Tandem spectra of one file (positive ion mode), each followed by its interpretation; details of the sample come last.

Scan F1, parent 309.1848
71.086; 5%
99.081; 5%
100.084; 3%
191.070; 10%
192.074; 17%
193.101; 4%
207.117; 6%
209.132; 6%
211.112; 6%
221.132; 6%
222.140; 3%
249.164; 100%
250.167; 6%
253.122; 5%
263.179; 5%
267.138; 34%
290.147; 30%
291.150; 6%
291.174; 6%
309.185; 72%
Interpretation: Composition C21H25O2+; not identified further. Retention 2296 s.
Assigned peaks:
  71.086 C5H11+
  99.081 C6H11O+
  193.101 C15H13+ (C6H12O2 lost)
  207.117 C16H15+ (C5H10O2 lost)
  209.132 C16H17+ (C5H8O2 lost)
  211.112 C15H15O+ (C6H10O lost)
  221.132 C17H17+ (C4H8O2 lost)
  249.164 C19H21+ (C2H4O2 lost)
  253.122 C17H17O2+ (C4H8 lost)
  263.179 C20H23+ (CH2O2 lost)
  267.138 C18H19O2+ (C3H6 lost)
  291.174 C21H23O+ (H2O lost)
  309.185 precursor

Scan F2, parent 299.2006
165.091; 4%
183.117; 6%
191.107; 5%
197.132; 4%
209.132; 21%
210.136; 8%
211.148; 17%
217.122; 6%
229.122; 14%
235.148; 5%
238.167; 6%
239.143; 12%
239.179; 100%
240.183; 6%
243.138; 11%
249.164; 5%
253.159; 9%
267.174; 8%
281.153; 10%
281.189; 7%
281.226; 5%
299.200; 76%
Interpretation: Composition C20H27O2+; not identified further. Retention 2297 s.
Assigned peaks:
  165.091 C10H13O2+ (C10H14 lost)
  183.117 C14H15+ (C6H12O2 lost)
  191.107 C12H15O2+ (C8H12 lost)
  197.132 C15H17+ (C5H10O2 lost)
  209.132 C16H17+ (C4H10O2 lost)
  211.148 C16H19+ (C4H8O2 lost)
  217.122 C14H17O2+ (C6H10 lost)
  229.122 C15H17O2+ (C5H10 lost)
  235.148 C18H19+ (C2H8O2 lost)
  239.143 C17H19O+ (C3H8O lost)
  239.179 C18H23+ (C2H4O2 lost)
  243.138 C16H19O2+ (C4H8 lost)
  249.164 C19H21+ (CH6O2 lost)
  253.159 C18H21O+ (C2H6O lost)
  267.174 C19H23O+ (CH4O lost)
  281.189 C20H25O+ (H2O lost)
  299.200 precursor

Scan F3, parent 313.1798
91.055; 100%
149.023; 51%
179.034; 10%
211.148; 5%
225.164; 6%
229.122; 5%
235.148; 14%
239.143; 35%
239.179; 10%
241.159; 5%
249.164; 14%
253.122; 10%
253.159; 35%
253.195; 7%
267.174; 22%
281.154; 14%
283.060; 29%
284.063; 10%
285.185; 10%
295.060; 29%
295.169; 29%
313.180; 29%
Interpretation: Composition C20H25O3+; not identified further. Retention 2299 s.
Assigned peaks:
  91.055 C7H7+
  149.023 C8H5O3+ (C12H20 lost)
  211.148 C16H19+ (C4H6O3 lost)
  225.164 C17H21+ (C3H4O3 lost)
  229.122 C15H17O2+ (C5H8O lost)
  235.148 C18H19+ (C2H6O3 lost)
  239.143 C17H19O+ (C3H6O2 lost)
  239.179 C18H23+ (C2H2O3 lost)
  241.159 C17H21O+ (C3H4O2 lost)
  249.164 C19H21+ (CH2O2 + H2O lost)
  253.122 C17H17O2+ (C3H8O lost)
  253.159 C18H21O+ (C2H4O2 lost)
  267.174 C19H23O+ (CH2O2 lost)
  281.154 C19H21O2+ (CH4O lost)
  285.185 C19H25O2+ (CO lost)
  295.169 C20H23O2+ (H2O lost)
  313.180 precursor

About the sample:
Source: Aspergillus nidulans
Mass spectrometer: Q Exactive
Preparation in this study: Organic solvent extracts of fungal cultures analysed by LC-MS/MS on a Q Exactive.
Genotype: wild type
Extract: organic solvent extract
Strain: FGSC A4
Title: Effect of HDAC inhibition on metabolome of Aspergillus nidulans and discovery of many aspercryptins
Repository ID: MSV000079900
